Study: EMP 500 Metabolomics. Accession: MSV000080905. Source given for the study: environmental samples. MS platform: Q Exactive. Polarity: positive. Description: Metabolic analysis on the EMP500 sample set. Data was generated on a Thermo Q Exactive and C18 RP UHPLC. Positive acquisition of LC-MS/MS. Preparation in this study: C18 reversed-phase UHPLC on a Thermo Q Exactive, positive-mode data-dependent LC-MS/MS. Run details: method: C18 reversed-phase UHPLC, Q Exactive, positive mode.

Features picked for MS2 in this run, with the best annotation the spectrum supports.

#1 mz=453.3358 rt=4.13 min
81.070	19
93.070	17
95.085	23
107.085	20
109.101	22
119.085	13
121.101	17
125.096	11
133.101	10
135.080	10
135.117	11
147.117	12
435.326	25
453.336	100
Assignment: Composition C30H45O3+; not identified further.
Peak assignments: 453.336: C30H45O3+ precursor | 435.326: C30H43O2+ (loss of H2O) | 147.117: C11H15+ | 135.117: C10H15+ | 135.080: C9H11O+ | 133.101: C10H13+ | 125.096: C8H13O+ | 121.101: C9H13+ | 119.085: C9H11+ | 109.101: C8H13+ | 107.085: C8H11+ | 95.085: C7H11+ | 93.070: C7H9+ | 81.070: C6H9+

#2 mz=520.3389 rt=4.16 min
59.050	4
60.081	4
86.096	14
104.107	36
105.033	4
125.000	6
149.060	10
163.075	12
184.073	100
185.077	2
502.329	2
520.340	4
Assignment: Fragments are those of a lysophosphatidylcholine. Mass fits LPC 18:2, C26H50NO7P, as [M+H]+.
Peak assignments: 520.340: C26H51NO7P+ precursor | 184.073: C5H15NO4P+ | 163.075: C10H11O2+ | 149.060: C9H9O2+ | 125.000: C2H6O4P+ | 105.033: C7H5O+ | 104.107: C5H14NO+ | 86.096: C5H12N+

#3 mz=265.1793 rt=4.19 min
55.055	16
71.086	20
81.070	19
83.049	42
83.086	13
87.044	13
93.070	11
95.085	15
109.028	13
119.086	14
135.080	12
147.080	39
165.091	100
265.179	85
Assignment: Composition C16H25O3+; not identified further.
Peak assignments: 265.179: C16H25O3+ precursor | 165.091: C10H13O2+ | 147.080: C10H11O+ | 135.080: C9H11O+ | 119.086: C9H11+ | 109.028: C6H5O2+ | 95.085: C7H11+ | 93.070: C7H9+ | 87.044: C4H7O2+ | 83.086: C6H11+ | 83.049: C5H7O+ | 81.070: C6H9+ | 71.086: C5H11+ | 55.055: C4H7+

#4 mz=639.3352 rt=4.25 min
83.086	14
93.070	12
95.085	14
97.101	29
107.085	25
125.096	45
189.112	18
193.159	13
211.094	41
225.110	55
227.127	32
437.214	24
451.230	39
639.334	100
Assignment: Ion C31H52NaO12+, likely [M+Na]+ of C31H52O12; structure open. Another ion of the same compound would help confirm this.
Peak assignments: 639.334: C31H52NaO12+ precursor | 437.214: C21H34NaO8+ | 227.127: C12H19O4+ | 225.110: C10H18NaO4+ | 211.094: C9H16NaO4+ | 193.159: C13H21O+ | 189.112: C9H17O4+ | 125.096: C8H13O+ | 107.085: C8H11+ | 97.101: C7H13+ | 95.085: C7H11+ | 93.070: C7H9+ | 83.086: C6H11+

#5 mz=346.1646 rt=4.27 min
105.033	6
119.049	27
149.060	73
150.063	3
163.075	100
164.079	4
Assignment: Composition C19H24NO5+; not identified further.
Peak assignments: 163.075: C10H11O2+ | 149.060: C9H9O2+ | 119.049: C8H7O+ | 105.033: C7H5O+

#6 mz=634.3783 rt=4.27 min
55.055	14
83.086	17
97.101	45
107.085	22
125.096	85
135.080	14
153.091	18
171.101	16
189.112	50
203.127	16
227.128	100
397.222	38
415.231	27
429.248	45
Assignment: Ion C31H56NO12+, likely [M+NH4]+ of C31H52O12; structure open.
Peak assignments: 429.248: C22H37O8+ | 415.231: C21H35O8+ | 397.222: C21H33O7+ | 227.128: C12H19O4+ | 203.127: C10H19O4+ | 189.112: C9H17O4+ | 171.101: C9H15O3+ | 153.091: C9H13O2+ | 135.080: C9H11O+ | 125.096: C8H13O+ | 107.085: C8H11+ | 97.101: C7H13+ | 83.086: C6H11+ | 55.055: C4H7+

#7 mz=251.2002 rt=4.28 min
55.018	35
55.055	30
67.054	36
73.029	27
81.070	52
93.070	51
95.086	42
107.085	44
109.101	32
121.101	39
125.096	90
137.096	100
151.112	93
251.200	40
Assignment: Composition C16H27O2+; not identified further.
Peak assignments: 251.200: C16H27O2+ precursor | 151.112: C10H15O+ | 137.096: C9H13O+ | 125.096: C8H13O+ | 121.101: C9H13+ | 109.101: C8H13+ | 107.085: C8H11+ | 95.086: C7H11+ | 93.070: C7H9+ | 81.070: C6H9+ | 73.029: C3H5O2+ | 67.054: C5H7+ | 55.055: C4H7+ | 55.018: C3H3O+

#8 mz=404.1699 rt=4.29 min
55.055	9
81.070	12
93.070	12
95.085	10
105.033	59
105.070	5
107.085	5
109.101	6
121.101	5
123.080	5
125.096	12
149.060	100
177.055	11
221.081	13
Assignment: Ion C21H26NO7+, likely [M+NH4]+ of C21H22O7; structure open.
Peak assignments: 221.081: C12H13O4+ | 177.055: C10H9O3+ | 149.060: C9H9O2+ | 125.096: C8H13O+ | 123.080: C8H11O+ | 121.101: C9H13+ | 109.101: C8H13+ | 107.085: C8H11+ | 105.070: C8H9+ | 105.033: C7H5O+ | 95.085: C7H11+ | 93.070: C7H9+ | 81.070: C6H9+ | 55.055: C4H7+
Structure candidates for C21H22O7 [M+NH4]+, most likely first: O=C(OCCOCCOCCOC(=O)c1ccccc1)C(=O)c1ccccc1 30% | CC(OC(=O)c1ccccc1)C(=O)OCCOCCOC(=O)c1ccccc1 (in silico) 8% | other 62%

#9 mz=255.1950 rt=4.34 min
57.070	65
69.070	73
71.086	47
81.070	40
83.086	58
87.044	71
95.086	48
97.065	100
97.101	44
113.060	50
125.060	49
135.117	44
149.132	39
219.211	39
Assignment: Level 3: related to FA 14:1, with +CO (+27.9949 Da). Ion C15H27O3+, neutral C15H26O3. The formula is firmer than the structure.
Peak assignments: 149.132: C11H17+ | 135.117: C10H15+ | 125.060: C7H9O2+ | 113.060: C6H9O2+ | 97.101: C7H13+ | 97.065: C6H9O+ | 95.086: C7H11+ | 87.044: C4H7O2+ | 83.086: C6H11+ | 81.070: C6H9+ | 71.086: C5H11+ | 69.070: C5H9+ | 57.070: C4H9+

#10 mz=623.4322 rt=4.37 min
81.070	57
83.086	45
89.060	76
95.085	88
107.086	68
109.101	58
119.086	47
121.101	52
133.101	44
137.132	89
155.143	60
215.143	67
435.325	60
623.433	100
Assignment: Composition C39H59O6+; not identified further.
Peak assignments: 623.433: C39H59O6+ precursor | 435.325: C30H43O2+ | 215.143: C15H19O+ | 155.143: C10H19O+ | 137.132: C10H17+ | 133.101: C10H13+ | 121.101: C9H13+ | 119.086: C9H11+ | 109.101: C8H13+ | 107.086: C8H11+ | 95.085: C7H11+ | 83.086: C6H11+ | 81.070: C6H9+

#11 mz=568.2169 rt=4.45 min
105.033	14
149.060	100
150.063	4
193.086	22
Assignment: Ion C30H34NO10+, likely [M+NH4]+ of C30H30O10; structure open.
Peak assignments: 193.086: C11H13O3+ | 149.060: C9H9O2+ | 105.033: C7H5O+
Structure candidates for C30H30O10 [M+NH4]+, most likely first: O=C(OCCOCCOC(=O)c1ccccc1C(=O)OCCOCCOC(=O)c1ccccc1)c1ccccc1 (in silico) 19% | other 81%

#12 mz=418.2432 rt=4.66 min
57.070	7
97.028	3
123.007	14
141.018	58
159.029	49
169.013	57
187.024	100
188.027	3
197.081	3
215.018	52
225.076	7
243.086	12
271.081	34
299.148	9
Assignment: Ion C20H36NO8+, likely [M+NH4]+ of C20H32O8; structure open.
Peak assignments: 299.148: C15H23O6+ | 243.086: C11H15O6+ | 225.076: C11H13O5+ | 215.018: C8H7O7+ | 187.024: C7H7O6+ | 169.013: C7H5O5+ | 159.029: C6H7O5+ | 141.018: C6H5O4+ | 57.070: C4H9+

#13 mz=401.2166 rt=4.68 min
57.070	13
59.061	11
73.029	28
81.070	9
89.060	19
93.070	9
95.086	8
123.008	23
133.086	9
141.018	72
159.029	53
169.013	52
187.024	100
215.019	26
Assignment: Ion C20H33O8+, likely [M+H]+ of C20H32O8; structure open.
Peak assignments: 215.019: C8H7O7+ | 187.024: C7H7O6+ | 169.013: C7H5O5+ | 159.029: C6H7O5+ | 141.018: C6H5O4+ | 133.086: C6H13O3+ | 95.086: C7H11+ | 93.070: C7H9+ | 89.060: C4H9O2+ | 81.070: C6H9+ | 73.029: C3H5O2+ | 57.070: C4H9+
Structure candidates for C20H32O8 [M+H]+, most likely first: CC(C)(C)OC(=O)CC1(C(=O)OC(C)(C)C)OC(=O)CC1C(=O)OC(C)(C)C 6% | CCCCOC(=O)CC(C(=O)OCCCC)=C(CC(=O)O)C(=O)OCCCC (in silico) 5% | other 89%

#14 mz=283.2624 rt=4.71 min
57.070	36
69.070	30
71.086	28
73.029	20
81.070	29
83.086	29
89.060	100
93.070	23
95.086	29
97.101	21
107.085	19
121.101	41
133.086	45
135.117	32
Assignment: Composition C18H35O2+; not identified further.
Peak assignments: 135.117: C10H15+ | 121.101: C9H13+ | 107.085: C8H11+ | 97.101: C7H13+ | 95.086: C7H11+ | 93.070: C7H9+ | 83.086: C6H11+ | 81.070: C6H9+ | 73.029: C3H5O2+ | 71.086: C5H11+ | 69.070: C5H9+ | 57.070: C4H9+

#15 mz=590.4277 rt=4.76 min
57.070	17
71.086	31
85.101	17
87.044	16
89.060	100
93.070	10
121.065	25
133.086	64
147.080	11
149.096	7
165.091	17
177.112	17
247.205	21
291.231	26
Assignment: Level 3: related to the [M+NH4]+ ion of Nonoxynol-9, CCCCCCCCCc1ccc(OCCOCCOCCOCCOCCOCCOCCOCCOCCO)cc1, with -C2H4O (-44.0262 Da). So [M+NH4]+ of C31H56O9.
Peak assignments: 291.231: C19H31O2+ | 247.205: C17H27O+ | 165.091: C10H13O2+ | 149.096: C10H13O+ | 147.080: C10H11O+ | 121.065: C8H9O+ | 93.070: C7H9+ | 87.044: C4H7O2+ | 85.101: C6H13+ | 71.086: C5H11+ | 57.070: C4H9+

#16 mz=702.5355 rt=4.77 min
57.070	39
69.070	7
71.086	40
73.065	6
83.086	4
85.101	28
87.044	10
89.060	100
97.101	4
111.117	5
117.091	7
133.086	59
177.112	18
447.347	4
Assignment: Ion C35H76NO12+, likely [M+NH4]+ of C35H72O12; structure open. Likely class: Organooxygen compounds.
Peak assignments: 177.112: C8H17O4+ | 133.086: C6H13O3+ | 117.091: C6H13O2+ | 111.117: C8H15+ | 89.060: C4H9O2+ | 87.044: C4H7O2+ | 85.101: C6H13+ | 73.065: C4H9O+ | 71.086: C5H11+ | 69.070: C5H9+ | 57.070: C4H9+
Structure candidates for C35H72O12 [M+NH4]+, most likely first: CCCCCCCCCCCCCOCCOCCOCCOCCOCCOCCOCCOCCOCCOCCOCCO 30% | CC(C)CCCCCCCCCCOCCOCCOCCOCCOCCOCCOCCOCCOCCOCCOCCO 8% | other 62%

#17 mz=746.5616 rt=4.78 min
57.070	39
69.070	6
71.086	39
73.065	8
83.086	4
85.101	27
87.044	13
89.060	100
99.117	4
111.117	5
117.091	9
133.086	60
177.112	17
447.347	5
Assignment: Ion C37H80NO13+, likely [M+NH4]+ of C37H76O13; structure open.
Peak assignments: 177.112: C8H17O4+ | 133.086: C6H13O3+ | 117.091: C6H13O2+ | 111.117: C8H15+ | 89.060: C4H9O2+ | 87.044: C4H7O2+ | 85.101: C6H13+ | 73.065: C4H9O+ | 71.086: C5H11+ | 69.070: C5H9+ | 57.070: C4H9+
Structure candidates for C37H76O13 [M+NH4]+, most likely first: CCCCCCCCCCCCCOCCOCCOCCOCCOCCOCCOCCOCCOCCOCCOCCOCCO 30% | CC(C)CCCCCCCCCCOCCOCCOCCOCCOCCOCCOCCOCCOCCOCCOCCOCCO 6% | other 64%

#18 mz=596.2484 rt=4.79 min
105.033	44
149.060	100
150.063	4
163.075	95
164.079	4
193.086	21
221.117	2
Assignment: Ion C32H38NO10+, likely [M+NH4]+ of C32H34O10; structure open.
Peak assignments: 193.086: C11H13O3+ | 163.075: C10H11O2+ | 149.060: C9H9O2+ | 105.033: C7H5O+

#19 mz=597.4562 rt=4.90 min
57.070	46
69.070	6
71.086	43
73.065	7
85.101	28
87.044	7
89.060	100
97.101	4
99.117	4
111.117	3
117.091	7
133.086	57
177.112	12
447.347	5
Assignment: Ion C31H65O10+, likely [M+H]+ of C31H64O10; structure open.
Peak assignments: 177.112: C8H17O4+ | 133.086: C6H13O3+ | 117.091: C6H13O2+ | 89.060: C4H9O2+ | 87.044: C4H7O2+ | 85.101: C6H13+ | 73.065: C4H9O+ | 71.086: C5H11+ | 69.070: C5H9+ | 57.070: C4H9+
Structure candidates for C31H64O10 [M+H]+, most likely first: CCCCCCCCCCCCCOCCOCCOCCOCCOCCOCCOCCOCCOCCO 29% | CC(C)CCCCCCCCCCOCCOCCOCCOCCOCCOCCOCCOCCOCCO 6% | CCCCCCCCCCC(C)COCCOCCOCCOCCOCCOCCOCCOCCOCCO 3% | other 62%

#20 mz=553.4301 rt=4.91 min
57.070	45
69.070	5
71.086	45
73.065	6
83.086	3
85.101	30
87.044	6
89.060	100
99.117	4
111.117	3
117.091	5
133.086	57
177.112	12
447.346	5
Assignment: Ion C29H61O9+, likely [M+H]+ of C29H60O9; structure open.
Peak assignments: 177.112: C8H17O4+ | 133.086: C6H13O3+ | 117.091: C6H13O2+ | 99.117: C7H15+ | 89.060: C4H9O2+ | 87.044: C4H7O2+ | 85.101: C6H13+ | 73.065: C4H9O+ | 71.086: C5H11+ | 69.070: C5H9+ | 57.070: C4H9+
Structure candidates for C29H60O9 [M+H]+, most likely first: CCCCCCCCCCCCCOCCOCCOCCOCCOCCOCCOCCOCCO 27% | CCCCCCC(C)CCCCCOCCOCCOCCOCCOCCOCCOCCOCCO (in silico) 3% | other 70%

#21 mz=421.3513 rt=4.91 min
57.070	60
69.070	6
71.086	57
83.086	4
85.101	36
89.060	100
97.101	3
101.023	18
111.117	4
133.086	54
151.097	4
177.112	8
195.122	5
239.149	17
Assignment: Ion C23H49O6+, likely [M+H]+ of C23H48O6; structure open.
Peak assignments: 239.149: C10H23O6+ | 195.122: C8H19O5+ | 151.097: C6H15O4+ | 101.023: C4H5O3+ | 85.101: C6H13+ | 71.086: C5H11+ | 69.070: C5H9+ | 57.070: C4H9+
Structure candidates for C23H48O6 [M+H]+, most likely first: 2-[2-[2-[2-(2-tridecoxyethoxy)ethoxy]ethoxy]ethoxy]ethanol, CCCCCCCCCCCCCOCCOCCOCCOCCOCCO 48% | other 52%

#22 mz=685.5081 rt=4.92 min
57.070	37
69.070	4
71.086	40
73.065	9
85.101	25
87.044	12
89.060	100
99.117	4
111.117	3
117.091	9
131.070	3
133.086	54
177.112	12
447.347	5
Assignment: Ion C35H73O12+, likely [M+H]+ of C35H72O12; structure open.
Peak assignments: 177.112: C8H17O4+ | 133.086: C6H13O3+ | 117.091: C6H13O2+ | 89.060: C4H9O2+ | 87.044: C4H7O2+ | 85.101: C6H13+ | 73.065: C4H9O+ | 71.086: C5H11+ | 57.070: C4H9+
Structure candidates for C35H72O12 [M+H]+, most likely first: CCCCCCCCCCCCCOCCOCCOCCOCCOCCOCCOCCOCCOCCOCCOCCO 30% | CC(C)CCCCCCCCCCOCCOCCOCCOCCOCCOCCOCCOCCOCCOCCOCCO 9% | CCCCCCC(C)CCCCCOCCOCCOCCOCCOCCOCCOCCOCCOCCOCCOCCO (in silico) 3% | other 58%

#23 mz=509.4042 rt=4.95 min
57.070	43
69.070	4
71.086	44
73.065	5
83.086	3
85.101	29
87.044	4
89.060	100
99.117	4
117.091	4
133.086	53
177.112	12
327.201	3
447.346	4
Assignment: Ion C27H57O8+, likely [M+H]+ of C27H56O8; structure open.
Peak assignments: 99.117: C7H15+ | 85.101: C6H13+ | 73.065: C4H9O+ | 71.086: C5H11+ | 69.070: C5H9+ | 57.070: C4H9+
Structure candidates for C27H56O8 [M+H]+, most likely first: CCCCCCCCCCCCCOCCOCCOCCOCCOCCOCCOCCO 30% | CC(C)CCCCCCCCCCOCCOCCOCCOCCOCCOCCOCCO 10% | other 60%

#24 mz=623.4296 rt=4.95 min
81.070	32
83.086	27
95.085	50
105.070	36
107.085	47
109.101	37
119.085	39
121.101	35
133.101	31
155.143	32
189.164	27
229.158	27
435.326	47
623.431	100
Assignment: Composition C39H59O6+; not identified further.
Peak assignments: 623.431: C39H59O6+ precursor | 435.326: C30H43O2+ | 229.158: C16H21O+ | 189.164: C14H21+ | 155.143: C10H19O+ | 133.101: C10H13+ | 121.101: C9H13+ | 119.085: C9H11+ | 109.101: C8H13+ | 107.085: C8H11+ | 105.070: C8H9+ | 95.085: C7H11+ | 83.086: C6H11+ | 81.070: C6H9+

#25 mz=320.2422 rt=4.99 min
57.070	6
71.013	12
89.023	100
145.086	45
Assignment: Composition C16H34NO5+; not identified further.
Peak assignments: 145.086: C7H13O3+ | 89.023: C3H5O3+ | 71.013: C3H3O2+ | 57.070: C4H9+

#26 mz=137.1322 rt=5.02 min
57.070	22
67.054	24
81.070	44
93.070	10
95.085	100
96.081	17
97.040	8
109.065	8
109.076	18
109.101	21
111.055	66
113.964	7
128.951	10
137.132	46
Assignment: Composition C10H17+; not identified further.
Peak assignments: 137.132: C10H17+ precursor | 109.101: C8H13+ (loss of C2H4) | 95.085: C7H11+ (loss of C3H6) | 93.070: C7H9+ (loss of C3H8) | 81.070: C6H9+ (loss of C4H8) | 67.054: C5H7+ (loss of C5H10) | 57.070: C4H9+ (loss of C6H8)

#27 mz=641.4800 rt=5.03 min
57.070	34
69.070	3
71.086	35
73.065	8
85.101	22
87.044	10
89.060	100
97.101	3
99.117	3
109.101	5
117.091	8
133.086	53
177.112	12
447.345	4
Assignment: Ion C33H69O11+, likely [M+H]+ of C33H68O11; structure open. Likely class: Organooxygen compounds.
Peak assignments: 177.112: C8H17O4+ | 133.086: C6H13O3+ | 117.091: C6H13O2+ | 109.101: C8H13+ | 89.060: C4H9O2+ | 87.044: C4H7O2+ | 85.101: C6H13+ | 73.065: C4H9O+ | 71.086: C5H11+ | 57.070: C4H9+
Structure candidates for C33H68O11 [M+H]+, most likely first: C13-Alcohol-10-ethoxylate, CCCCCCCCCCCCCOCCOCCOCCOCCOCCOCCOCCOCCOCCOCCO 30% | CC(C)CCCCCCCCCCOCCOCCOCCOCCOCCOCCOCCOCCOCCOCCO 7% | other 63%

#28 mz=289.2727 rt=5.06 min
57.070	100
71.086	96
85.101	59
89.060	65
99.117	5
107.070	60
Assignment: Ion C17H37O3+, likely [M+H]+ of C17H36O3; structure open.
Peak assignments: 107.070: C4H11O3+ | 99.117: C7H15+ | 85.101: C6H13+ | 71.086: C5H11+ | 57.070: C4H9+
Structure candidates for C17H36O3 [M+H]+, most likely first: 2-(2-tridecoxyethoxy)ethanol, CCCCCCCCCCCCCOCCOCCO 27% | other 73%

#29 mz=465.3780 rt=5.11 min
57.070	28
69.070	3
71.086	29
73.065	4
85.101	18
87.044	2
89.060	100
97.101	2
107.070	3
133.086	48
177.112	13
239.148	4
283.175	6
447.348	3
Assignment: Ion C25H53O7+, likely [M+H]+ of C25H52O7; structure open.
Peak assignments: 283.175: C12H27O7+ | 85.101: C6H13+ | 73.065: C4H9O+ | 71.086: C5H11+ | 57.070: C4H9+
Structure candidates for C25H52O7 [M+H]+, most likely first: CCCCCCCCCCCCCOCCOCCOCCOCCOCCOCCO 30% | CC(C)CCCCCCCCCCOCCOCCOCCOCCOCCOCCO 12% | other 58%

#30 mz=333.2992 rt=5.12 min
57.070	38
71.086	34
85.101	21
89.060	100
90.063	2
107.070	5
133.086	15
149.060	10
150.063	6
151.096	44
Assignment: Composition C19H41O4+; not identified further. Likely class: Organooxygen compounds.
Peak assignments: 151.096: C6H15O4+ | 107.070: C4H11O3+ | 85.101: C6H13+ | 71.086: C5H11+ | 57.070: C4H9+

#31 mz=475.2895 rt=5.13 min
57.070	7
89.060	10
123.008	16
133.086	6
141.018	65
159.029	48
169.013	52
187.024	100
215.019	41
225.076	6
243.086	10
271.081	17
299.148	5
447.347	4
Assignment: Ion C24H43O9+, likely [M+H]+ of C24H42O9; structure open. Likely class: Carboxylic acids and derivatives.
Peak assignments: 299.148: C15H23O6+ | 243.086: C11H15O6+ | 225.076: C11H13O5+ | 215.019: C8H7O7+ | 187.024: C7H7O6+ | 169.013: C7H5O5+ | 159.029: C6H7O5+ | 141.018: C6H5O4+ | 133.086: C6H13O3+ | 89.060: C4H9O2+ | 57.070: C4H9+

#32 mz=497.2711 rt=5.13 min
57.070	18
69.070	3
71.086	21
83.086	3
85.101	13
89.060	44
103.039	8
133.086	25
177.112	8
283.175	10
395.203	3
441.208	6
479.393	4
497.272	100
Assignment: Ion C24H42NaO9+, likely [M+Na]+ of C24H42O9; structure open.
Peak assignments: 497.272: C24H42NaO9+ precursor | 441.208: C20H34NaO9+ (loss of C4H8) | 395.203: C19H32NaO7+ | 283.175: C12H27O7+ | 177.112: C8H17O4+ | 133.086: C6H13O3+ | 103.039: C4H7O3+ | 89.060: C4H9O2+ | 85.101: C6H13+ | 83.086: C6H11+ | 71.086: C5H11+ | 69.070: C5H9+ | 57.070: C4H9+

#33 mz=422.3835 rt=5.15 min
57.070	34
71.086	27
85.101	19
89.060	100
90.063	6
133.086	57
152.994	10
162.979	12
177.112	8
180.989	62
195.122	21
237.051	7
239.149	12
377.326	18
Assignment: Ion C23H52NO5+, likely [M+NH4]+ of C23H48O5; structure open.
Peak assignments: 377.326: C21H45O5+ (loss of C2H7N) | 195.122: C8H19O5+ | 85.101: C6H13+ | 71.086: C5H11+ | 57.070: C4H9+
Structure candidates for C23H48O5 [M+NH4]+, most likely first: 2-[2-[2-(2-pentadecoxyethoxy)ethoxy]ethoxy]ethanol, CCCCCCCCCCCCCCCOCCOCCOCCOCCO 59% | other 41%
